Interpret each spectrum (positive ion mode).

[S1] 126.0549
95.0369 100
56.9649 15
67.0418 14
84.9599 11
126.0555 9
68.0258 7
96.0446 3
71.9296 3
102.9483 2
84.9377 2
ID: The ion is C6H8NO2+. Estimated probability 0.99. RT 1.1 min.
Peak assignments: m/z 126.0555 C6H8NO2+ (precursor) | m/z 95.0369 C5H5NO+•

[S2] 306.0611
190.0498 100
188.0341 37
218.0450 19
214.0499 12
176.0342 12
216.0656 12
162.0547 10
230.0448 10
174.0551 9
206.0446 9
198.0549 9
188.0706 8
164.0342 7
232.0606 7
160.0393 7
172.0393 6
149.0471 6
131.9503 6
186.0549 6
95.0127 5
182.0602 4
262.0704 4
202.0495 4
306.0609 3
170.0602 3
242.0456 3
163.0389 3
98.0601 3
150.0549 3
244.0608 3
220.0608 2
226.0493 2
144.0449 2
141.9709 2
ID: Best ion formula, uncertain: C14H12NO7+. Estimated probability 0.54. RT 1.2 min.
Peak assignments: m/z 306.0609 C14H12NO7+ (precursor) | m/z 262.0704 C13H12NO5+ (CO2 lost) | m/z 232.0606 C12H10NO4+ (C2H2O3 lost) | m/z 230.0448 C12H8NO4+ (C2H4O3 lost) | m/z 218.0450 C11H8NO4+ (C3H4O3 lost) | m/z 216.0656 C12H10NO3+ (C2H2O4 lost) | m/z 214.0499 C12H8NO3+ (C2H4O4 lost) | m/z 206.0446 C10H8NO4+ | m/z 198.0549 C12H8NO2+ | m/z 190.0498 C10H8NO3+ | m/z 188.0706 C11H10NO2+ | m/z 188.0341 C10H6NO3+ | m/z 186.0549 C11H8NO2+ | m/z 182.0602 C12H8NO+ | m/z 176.0342 C9H6NO3+ | m/z 174.0551 C10H8NO2+ | m/z 172.0393 C10H6NO2+ | m/z 164.0342 C8H6NO3+ | m/z 162.0547 C9H8NO2+ | m/z 160.0393 C9H6NO2+ | m/z 95.0127 C5H3O2+

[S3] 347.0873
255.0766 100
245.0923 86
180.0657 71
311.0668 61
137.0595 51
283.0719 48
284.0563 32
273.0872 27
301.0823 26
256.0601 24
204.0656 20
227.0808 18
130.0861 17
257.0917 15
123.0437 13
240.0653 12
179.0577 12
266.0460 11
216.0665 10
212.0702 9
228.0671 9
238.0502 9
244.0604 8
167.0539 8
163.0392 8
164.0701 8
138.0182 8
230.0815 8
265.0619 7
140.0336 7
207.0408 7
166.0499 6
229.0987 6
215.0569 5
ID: Likely formula C16H14N2O7 ([M+H]+, ion C16H15N2O7+). Estimated probability 0.95. RT 1.1 min.
Peak assignments: m/z 311.0668 C16H11N2O5+ (2 H2O lost) | m/z 301.0823 C15H13N2O5+ (CH2O2 lost) | m/z 283.0719 C15H11N2O4+ (CH2O2 + H2O lost) | m/z 273.0872 C14H13N2O4+ (C2H2O3 lost) | m/z 257.0917 C14H13N2O3+ (C2H2O4 lost) | m/z 256.0601 C14H10NO4+ (C2H5NO3 lost) | m/z 255.0766 C14H11N2O3+ (C2H4O4 lost) | m/z 245.0923 C13H13N2O3+ | m/z 244.0604 C13H10NO4+ | m/z 240.0653 C14H10NO3+ | m/z 238.0502 C14H8NO3+ | m/z 230.0815 C13H12NO3+ | m/z 227.0808 C13H11N2O2+ | m/z 212.0702 C13H10NO2+ | m/z 204.0656 C11H10NO3+ | m/z 180.0657 C9H10NO3+ | m/z 179.0577 C9H9NO3+• | m/z 166.0499 C8H8NO3+ | m/z 164.0701 C9H10NO2+ | m/z 163.0392 C9H7O3+ | m/z 140.0336 C6H6NO3+ | m/z 138.0182 C6H4NO3+ | m/z 137.0595 C8H9O2+ | m/z 123.0437 C7H7O2+

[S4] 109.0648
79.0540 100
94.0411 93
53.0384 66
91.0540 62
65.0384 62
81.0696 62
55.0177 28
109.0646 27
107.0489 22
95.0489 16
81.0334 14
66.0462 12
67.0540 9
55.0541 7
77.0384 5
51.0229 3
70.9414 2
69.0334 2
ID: Likely formula C7H8O ([M+H]+, ion C7H9O+). Estimated probability 0.86. RT 1.0 min.
Peak assignments: m/z 109.0646 C7H9O+ (precursor) | m/z 95.0489 C6H7O+ (CH2 lost) | m/z 94.0411 C6H6O+• | m/z 91.0540 C7H7+ (H2O lost) | m/z 81.0696 C6H9+ (CO lost) | m/z 81.0334 C5H5O+ (C2H4 lost) | m/z 79.0540 C6H7+ (CH2O lost) | m/z 77.0384 C6H5+ (CH4O lost) | m/z 67.0540 C5H7+ (C2H2O lost) | m/z 65.0384 C5H5+ (C2H4O lost) | m/z 55.0541 C4H7+ (C3H2O lost) | m/z 55.0177 C3H3O+ (C4H6 lost) | m/z 53.0384 C4H5+ (C3H4O lost)

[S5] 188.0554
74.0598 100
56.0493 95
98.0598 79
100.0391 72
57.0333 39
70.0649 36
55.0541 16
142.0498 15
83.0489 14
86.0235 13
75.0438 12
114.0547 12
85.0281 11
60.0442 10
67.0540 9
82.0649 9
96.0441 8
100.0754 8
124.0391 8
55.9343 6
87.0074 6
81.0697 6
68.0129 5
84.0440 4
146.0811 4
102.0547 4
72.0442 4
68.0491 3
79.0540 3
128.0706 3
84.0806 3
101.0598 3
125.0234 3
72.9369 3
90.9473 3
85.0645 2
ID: The ion is C7H10NO5+. Estimated probability 0.99. RT 1.0 min.
Possible structures (probability): CC(O)C(NC(=O)CC(=O)O)C(=O)O as [M+H-H2O]+ (in silico) (0.13) | Macpca, O=C(O)CC(=O)NC1(C(=O)O)CC1 as [M+H]+ (0.03) | something else (0.84)
Peak assignments: m/z 142.0498 C6H8NO3+ (CH2O2 lost) | m/z 124.0391 C6H6NO2+ (CH2O2 + H2O lost) | m/z 114.0547 C5H8NO2+ (C2H2O3 lost) | m/z 100.0754 C5H10NO+ (C2O4 lost) | m/z 100.0391 C4H6NO2+ (C3H4O3 lost) | m/z 98.0598 C5H8NO+ (C2H2O4 lost) | m/z 96.0441 C5H6NO+ (C2H4O4 lost) | m/z 87.0074 C3H3O3+ | m/z 86.0235 C3H4NO2+ | m/z 85.0281 C4H5O2+ | m/z 84.0440 C4H6NO+ | m/z 83.0489 C5H7O+ | m/z 82.0649 C5H8N+ | m/z 81.0697 C6H9+ | m/z 75.0438 C3H7O2+ | m/z 74.0598 C3H8NO+ | m/z 70.0649 C4H8N+ | m/z 68.0129 C3H2NO+ | m/z 67.0540 C5H7+ | m/z 60.0442 C2H6NO+ | m/z 57.0333 C3H5O+ | m/z 56.0493 C3H6N+ | m/z 55.0541 C4H7+

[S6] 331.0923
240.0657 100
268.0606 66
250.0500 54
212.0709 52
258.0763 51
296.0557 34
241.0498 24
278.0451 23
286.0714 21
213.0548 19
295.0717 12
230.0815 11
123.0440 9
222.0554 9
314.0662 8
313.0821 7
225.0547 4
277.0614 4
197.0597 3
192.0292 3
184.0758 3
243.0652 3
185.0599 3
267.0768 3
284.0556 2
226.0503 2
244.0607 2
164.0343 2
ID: Likely formula C16H14N2O6 ([M+H]+, ion C16H15N2O6+). Estimated probability 0.97. RT 1.1 min.
Peak assignments: m/z 314.0662 C16H12NO6+ (NH3 lost) | m/z 313.0821 C16H13N2O5+ (H2O lost) | m/z 296.0557 C16H10NO5+ (H2O + NH3 lost) | m/z 295.0717 C16H11N2O4+ (2 H2O lost) | m/z 286.0714 C15H12NO5+ (CH3NO lost) | m/z 268.0606 C15H10NO4+ (CH5NO2 lost) | m/z 258.0763 C14H12NO4+ (C2H3NO2 lost) | m/z 250.0500 C15H8NO3+ (CH7NO3 lost) | m/z 241.0498 C14H9O4+ (C2H6N2O2 lost) | m/z 240.0657 C14H10NO3+ (C2H5NO3 lost) | m/z 230.0815 C13H12NO3+ | m/z 225.0547 C14H9O3+ | m/z 222.0554 C14H8NO2+ | m/z 213.0548 C13H9O3+ | m/z 212.0709 C13H10NO2+ | m/z 123.0440 C7H7O2+

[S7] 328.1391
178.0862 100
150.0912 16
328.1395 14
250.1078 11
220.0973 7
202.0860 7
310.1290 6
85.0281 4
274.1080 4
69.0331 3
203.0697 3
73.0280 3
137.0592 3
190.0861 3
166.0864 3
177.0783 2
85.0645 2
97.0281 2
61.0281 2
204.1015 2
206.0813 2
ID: The ion is C15H22NO7+. Estimated probability 1.00. RT 1.0 min.
Peak assignments: m/z 328.1395 C15H22NO7+ (precursor) | m/z 310.1290 C15H20NO6+ (H2O lost) | m/z 250.1078 C13H16NO4+ (C2H6O3 lost) | m/z 220.0973 C12H14NO3+ | m/z 202.0860 C12H12NO2+ | m/z 178.0862 C10H12NO2+ | m/z 150.0912 C9H12NO+ | m/z 85.0281 C4H5O2+

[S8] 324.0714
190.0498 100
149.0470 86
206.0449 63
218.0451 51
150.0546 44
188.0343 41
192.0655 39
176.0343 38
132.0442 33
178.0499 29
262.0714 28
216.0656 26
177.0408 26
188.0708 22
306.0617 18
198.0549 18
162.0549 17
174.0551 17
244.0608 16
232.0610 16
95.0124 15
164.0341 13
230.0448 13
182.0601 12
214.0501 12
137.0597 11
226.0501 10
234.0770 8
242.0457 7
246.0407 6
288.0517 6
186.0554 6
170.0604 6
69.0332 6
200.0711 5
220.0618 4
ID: Likely formula C14H13NO8 ([M+H]+, ion C14H14NO8+). Estimated probability 0.73. RT 1.2 min.
Peak assignments: m/z 262.0714 C13H12NO5+ (CH2O3 lost) | m/z 244.0608 C13H10NO4+ (CH4O4 lost) | m/z 232.0610 C12H10NO4+ (C2H4O4 lost) | m/z 230.0448 C12H8NO4+ (C2H6O4 lost) | m/z 226.0501 C13H8NO3+ (CH6O5 lost) | m/z 218.0451 C11H8NO4+ | m/z 216.0656 C12H10NO3+ | m/z 214.0501 C12H8NO3+ | m/z 206.0449 C10H8NO4+ | m/z 200.0711 C12H10NO2+ | m/z 198.0549 C12H8NO2+ | m/z 192.0655 C10H10NO3+ | m/z 190.0498 C10H8NO3+ | m/z 188.0708 C11H10NO2+ | m/z 188.0343 C10H6NO3+ | m/z 186.0554 C11H8NO2+ | m/z 182.0601 C12H8NO+ | m/z 178.0499 C9H8NO3+ | m/z 177.0408 C9H7NO3+• | m/z 176.0343 C9H6NO3+ | m/z 174.0551 C10H8NO2+ | m/z 170.0604 C11H8NO+ | m/z 164.0341 C8H6NO3+ | m/z 162.0549 C9H8NO2+ | m/z 150.0546 C8H8NO2+ | m/z 149.0470 C8H7NO2+• | m/z 137.0597 C8H9O2+ | m/z 132.0442 C8H6NO+ | m/z 95.0124 C5H3O2+ | m/z 69.0332 C4H5O+

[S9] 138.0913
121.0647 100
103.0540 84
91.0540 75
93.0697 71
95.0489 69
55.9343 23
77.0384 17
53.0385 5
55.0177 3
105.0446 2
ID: The ion is C8H12NO+. Class: Benzene and substituted derivatives. Estimated probability 1.00. RT 1.2 min.
Peak assignments: m/z 121.0647 C8H9O+ (NH3 lost) | m/z 103.0540 C8H7+ (H2O + NH3 lost) | m/z 95.0489 C6H7O+ (C2H5N lost) | m/z 93.0697 C7H9+ (CH3NO lost) | m/z 91.0540 C7H7+ (CH5NO lost) | m/z 77.0384 C6H5+ (C2H7NO lost) | m/z 53.0385 C4H5+ (C4H7NO lost)

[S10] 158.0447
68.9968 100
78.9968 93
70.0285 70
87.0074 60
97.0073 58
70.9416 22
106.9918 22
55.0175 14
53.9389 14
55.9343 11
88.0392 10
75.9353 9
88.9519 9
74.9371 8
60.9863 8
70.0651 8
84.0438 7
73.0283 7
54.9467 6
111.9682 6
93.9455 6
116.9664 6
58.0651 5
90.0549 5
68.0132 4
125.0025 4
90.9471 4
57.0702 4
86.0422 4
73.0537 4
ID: The ion is C6H8NO4+. This ion alone may not settle the call. Estimated probability 0.97. RT 1.1 min.
Peak assignments: m/z 88.0392 C3H6NO2+ (C3H2O2 lost) | m/z 87.0074 C3H3O3+ (C3H5NO lost) | m/z 84.0438 C4H6NO+ (C2H2O3 lost) | m/z 73.0283 C3H5O2+ (C3H3NO2 lost) | m/z 70.0651 C4H8N+ (C2O4 lost) | m/z 70.0285 C3H4NO+ (C3H4O3 lost) | m/z 68.9968 C3HO2+ (C3H7NO2 lost) | m/z 68.0132 C3H2NO+ (C3H6O3 lost) | m/z 58.0651 C3H8N+ (C3O4 lost) | m/z 55.0175 C3H3O+

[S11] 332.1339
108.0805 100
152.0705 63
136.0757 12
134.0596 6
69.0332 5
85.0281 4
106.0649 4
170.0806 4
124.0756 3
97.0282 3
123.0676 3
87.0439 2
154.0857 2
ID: The ion is C14H22NO8+. Estimated probability 1.00. RT 0.9 min.
Peak assignments: m/z 152.0705 C8H10NO2+ | m/z 136.0757 C8H10NO+ | m/z 134.0596 C8H8NO+ | m/z 108.0805 C7H10N+ | m/z 69.0332 C4H5O+

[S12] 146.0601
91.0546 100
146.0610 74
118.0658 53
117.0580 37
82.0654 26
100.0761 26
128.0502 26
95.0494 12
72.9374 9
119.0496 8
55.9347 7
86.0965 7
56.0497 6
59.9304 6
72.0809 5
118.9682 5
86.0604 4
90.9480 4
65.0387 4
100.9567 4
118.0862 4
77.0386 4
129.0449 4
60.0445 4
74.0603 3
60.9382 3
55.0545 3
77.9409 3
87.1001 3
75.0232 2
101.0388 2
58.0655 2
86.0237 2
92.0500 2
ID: The ion is C9H8NO+. Estimated probability 1.00. RT 0.9 min.
Peak assignments: m/z 146.0610 C9H8NO+ (precursor) | m/z 128.0502 C9H6N+ (H2O lost) | m/z 119.0496 C8H7O+ (HCN lost) | m/z 118.0658 C8H8N+ (CO lost) | m/z 117.0580 C8H7N+• | m/z 91.0546 C7H7+ (C2HNO lost) | m/z 65.0387 C5H5+ (C4H3NO lost)

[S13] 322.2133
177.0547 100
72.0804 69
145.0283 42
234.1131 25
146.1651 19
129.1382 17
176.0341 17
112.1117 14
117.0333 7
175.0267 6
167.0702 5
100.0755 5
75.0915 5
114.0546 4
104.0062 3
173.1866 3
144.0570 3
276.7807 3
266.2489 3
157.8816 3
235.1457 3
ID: Likely formula C17H27N3O3 ([M+H]+, ion C17H28N3O3+). Estimated probability 0.94. RT 1.2 min.
Possible structures for C17H27N3O3 [M+H]+ (probability): COc1cc(C=CC(=O)NCCCNCCCCN)ccc1O (in silico) (0.18) | COc1cc(C=CC(=O)NCCCCNCCCN)ccc1O (0.16) | something else (0.66)
Peak assignments: m/z 177.0547 C10H9O3+ | m/z 176.0341 C9H6NO3+ | m/z 167.0702 C9H11O3+ | m/z 146.1651 C7H20N3+ | m/z 145.0283 C9H5O2+ | m/z 129.1382 C7H17N2+ | m/z 117.0333 C8H5O+ | m/z 114.0546 C5H8NO2+ | m/z 112.1117 C7H14N+ | m/z 100.0755 C5H10NO+ | m/z 75.0915 C3H11N2+ | m/z 72.0804 C4H10N+

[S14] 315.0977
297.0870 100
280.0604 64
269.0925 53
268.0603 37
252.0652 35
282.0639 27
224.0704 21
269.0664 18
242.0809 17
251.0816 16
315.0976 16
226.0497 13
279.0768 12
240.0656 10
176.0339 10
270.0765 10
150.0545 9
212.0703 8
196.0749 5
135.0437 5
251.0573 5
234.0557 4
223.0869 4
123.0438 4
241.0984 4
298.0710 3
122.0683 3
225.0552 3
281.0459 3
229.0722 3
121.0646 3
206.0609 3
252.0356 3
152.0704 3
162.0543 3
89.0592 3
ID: Likely formula C16H14N2O5 ([M+H]+, ion C16H15N2O5+). Estimated probability 0.94. RT 1.3 min.
Peak assignments: m/z 315.0976 C16H15N2O5+ (precursor) | m/z 297.0870 C16H13N2O4+ (H2O lost) | m/z 282.0639 C15H10N2O4+• | m/z 280.0604 C16H10NO4+ (H2O + NH3 lost) | m/z 279.0768 C16H11N2O3+ (2 H2O lost) | m/z 270.0765 C15H12NO4+ (CH3NO lost) | m/z 269.0925 C15H13N2O3+ (CH2O2 lost) | m/z 268.0603 C15H10NO4+ (CH5NO lost) | m/z 252.0652 C15H10NO3+ (CH5NO2 lost) | m/z 251.0816 C15H11N2O2+ (CH2O2 + H2O lost) | m/z 242.0809 C14H12NO3+ (C2H3NO2 lost) | m/z 240.0656 C14H10NO3+ (C2H5NO2 lost) | m/z 226.0497 C13H8NO3+ (C3H7NO2 lost) | m/z 224.0704 C14H10NO2+ (C2H5NO3 lost) | m/z 212.0703 C13H10NO2+ | m/z 196.0749 C13H10NO+ | m/z 176.0339 C9H6NO3+ | m/z 150.0545 C8H8NO2+ | m/z 135.0437 C8H7O2+

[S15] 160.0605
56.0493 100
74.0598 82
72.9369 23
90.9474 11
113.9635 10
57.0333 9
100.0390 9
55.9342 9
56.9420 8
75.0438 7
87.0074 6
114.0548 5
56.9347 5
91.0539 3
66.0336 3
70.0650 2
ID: Likely formula C6H9NO4 ([M+H]+, ion C6H10NO4+). Estimated probability 0.95. RT 1.0 min.
Peak assignments: m/z 114.0548 C5H8NO2+ (CH2O2 lost) | m/z 100.0390 C4H6NO2+ (C2H4O2 lost) | m/z 87.0074 C3H3O3+ (C3H7NO lost) | m/z 75.0438 C3H7O2+ (C3H3NO2 lost) | m/z 74.0598 C3H8NO+ (C3H2O3 lost) | m/z 57.0333 C3H5O+ | m/z 56.0493 C3H6N+

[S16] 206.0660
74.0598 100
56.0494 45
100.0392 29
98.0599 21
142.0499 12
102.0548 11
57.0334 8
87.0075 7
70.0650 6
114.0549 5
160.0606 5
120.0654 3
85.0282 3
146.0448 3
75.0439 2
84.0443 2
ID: Likely formula C7H11NO6 ([M+H]+, ion C7H12NO6+). Estimated probability 1.00. RT 1.0 min.
Possible structures for C7H11NO6 [M+H]+ (probability): CC(O)C(NC(=O)CC(=O)O)C(=O)O (in silico) (0.19) | something else (0.81)
Peak assignments: m/z 160.0606 C6H10NO4+ (CH2O2 lost) | m/z 142.0499 C6H8NO3+ (CH2O2 + H2O lost) | m/z 114.0549 C5H8NO2+ (C2H4O4 lost) | m/z 102.0548 C4H8NO2+ | m/z 100.0392 C4H6NO2+ | m/z 98.0599 C5H8NO+ | m/z 87.0075 C3H3O3+ | m/z 74.0598 C3H8NO+ | m/z 70.0650 C4H8N+ | m/z 57.0334 C3H5O+ | m/z 56.0494 C3H6N+

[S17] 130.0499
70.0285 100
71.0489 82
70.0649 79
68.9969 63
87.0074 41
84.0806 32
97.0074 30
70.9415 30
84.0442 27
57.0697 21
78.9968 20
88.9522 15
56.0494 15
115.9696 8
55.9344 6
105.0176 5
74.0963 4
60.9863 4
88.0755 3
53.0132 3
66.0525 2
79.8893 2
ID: The ion is C5H8NO3+. Estimated probability 0.96. RT 1.1 min.
Peak assignments: m/z 87.0074 C3H3O3+ (C2H5N lost) | m/z 84.0442 C4H6NO+ (CH2O2 lost) | m/z 71.0489 C4H7O+ (CHNO2 lost) | m/z 70.0285 C3H4NO+ (C2H4O2 lost) | m/z 68.9969 C3HO2+ (C2H7NO lost) | m/z 56.0494 C3H6N+ (C2H2O3 lost)

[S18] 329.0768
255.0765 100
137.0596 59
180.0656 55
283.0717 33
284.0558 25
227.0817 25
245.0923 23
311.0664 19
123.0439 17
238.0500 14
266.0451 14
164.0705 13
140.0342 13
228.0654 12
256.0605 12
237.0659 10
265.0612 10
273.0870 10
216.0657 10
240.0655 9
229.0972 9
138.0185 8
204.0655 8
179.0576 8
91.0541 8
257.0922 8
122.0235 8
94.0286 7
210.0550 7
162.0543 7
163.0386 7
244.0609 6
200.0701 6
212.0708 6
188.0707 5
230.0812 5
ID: Likely formula C16H12N2O6 ([M+H]+, ion C16H13N2O6+). Estimated probability 0.82. RT 1.1 min.
Peak assignments: m/z 311.0664 C16H11N2O5+ (H2O lost) | m/z 284.0558 C15H10NO5+ (CH3NO lost) | m/z 283.0717 C15H11N2O4+ (CH2O2 lost) | m/z 273.0870 C14H13N2O4+ (C2O2 lost) | m/z 266.0451 C15H8NO4+ (CH5NO2 lost) | m/z 265.0612 C15H9N2O3+ (CH2O2 + H2O lost) | m/z 257.0922 C14H13N2O3+ (C2O3 lost) | m/z 256.0605 C14H10NO4+ (C2H3NO2 lost) | m/z 255.0765 C14H11N2O3+ (C2H2O3 lost) | m/z 245.0923 C13H13N2O3+ (C3O3 lost) | m/z 244.0609 C13H10NO4+ (C3H3NO2 lost) | m/z 240.0655 C14H10NO3+ (C2H3NO3 lost) | m/z 238.0500 C14H8NO3+ (C2H5NO3 lost) | m/z 237.0659 C14H9N2O2+ (C2H4O4 lost) | m/z 230.0812 C13H12NO3+ (C3HNO3 lost) | m/z 229.0972 C13H13N2O2+ (C3O4 lost) | m/z 228.0654 C13H10NO3+ | m/z 227.0817 C13H11N2O2+ | m/z 216.0657 C12H10NO3+ | m/z 212.0708 C13H10NO2+ | m/z 210.0550 C13H8NO2+ | m/z 204.0655 C11H10NO3+ | m/z 200.0701 C12H10NO2+ | m/z 188.0707 C11H10NO2+ | m/z 163.0386 C9H7O3+ | m/z 162.0543 C9H8NO2+ | m/z 140.0342 C6H6NO3+ | m/z 138.0185 C6H4NO3+ | m/z 137.0596 C8H9O2+ | m/z 123.0439 C7H7O2+ | m/z 122.0235 C6H4NO2+ | m/z 94.0286 C5H4NO+ | m/z 91.0541 C7H7+

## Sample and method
Species: Piper
Mass spectrometer: Orbitrap ID-X
Study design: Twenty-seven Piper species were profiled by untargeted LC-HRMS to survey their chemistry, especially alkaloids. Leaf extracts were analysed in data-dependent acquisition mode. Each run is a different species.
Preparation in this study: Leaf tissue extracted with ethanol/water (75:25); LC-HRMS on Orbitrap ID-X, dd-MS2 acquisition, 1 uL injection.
Extract: ethanol/water 75:25
Method: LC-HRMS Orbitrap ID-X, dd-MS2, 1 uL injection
Material: leaf
Data set: Piper Plants LC-HRMS Screening
Accession: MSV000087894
